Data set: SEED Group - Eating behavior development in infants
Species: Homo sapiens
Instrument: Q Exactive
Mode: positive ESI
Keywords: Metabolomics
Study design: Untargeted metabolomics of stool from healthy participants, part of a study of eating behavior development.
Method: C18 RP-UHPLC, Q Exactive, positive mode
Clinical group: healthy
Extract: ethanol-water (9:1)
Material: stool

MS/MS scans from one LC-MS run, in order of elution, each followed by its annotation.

{"spectrum_id": "F1", "precursor": 655.2836, "charge": "1+", "rt_sec": 183, "m_z": [115.050,120.081,127.050,166.086,172.072,177.102,189.102,217.097,223.108,229.093,274.118,291.144,319.140,348.167], "intensity": [11,100,8,25,11,20,8,11,15,7,10,14,7,9], "assignment": ["C4H7N2O2+","C8H10N+","C5H7N2O2+","C9H12NO2+","C6H10N3O3+","C10H13N2O+","C11H13N2O+","C12H13N2O2+","C11H15N2O3+","C8H13N4O4+","C14H16N3O3+","","",""]}
Assignment: Ion C30H39N8O9+, likely [M+H]+ of C30H38N8O9; structure open.

{"spectrum_id": "F2", "precursor": 170.0599, "charge": "1+", "rt_sec": 183, "m_z": [67.055,71.049,81.070,109.101,115.054,141.127,142.065,143.068,170.060], "intensity": [1,1,1,1,12,1,11,1,100], "assignment": ["","","","","C9H7+ (C2HNO lost)","","C10H8N+ (CO lost)","","C11H8NO+ (precursor)"]}
Assignment: Ion formula C11H8NO+; adduct and structure open.

{"spectrum_id": "F3", "precursor": 270.1331, "charge": "1+", "rt_sec": 186, "m_z": [70.065,81.070,84.044,84.081,86.096,95.085,102.055,120.081,123.080,130.050,148.060,157.109,242.197,270.133], "intensity": [17,28,42,9,14,92,31,9,30,85,100,10,12,26], "assignment": ["C4H8N+","","C4H6NO+","C5H10N+","C5H12N+","C7H11+","C4H8NO2+","","C8H11O+","C5H8NO3+","C5H10NO4+","","","C13H20NO5+ (precursor)"]}
Assignment: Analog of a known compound (CCCC=CC(=O)NC(CCC(=O)O)C(=O)O); mass difference +26.0157, +C2H2. 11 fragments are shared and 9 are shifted. Ion C13H20NO5+, neutral C13H19NO5. Treat the relationship as a lead only.
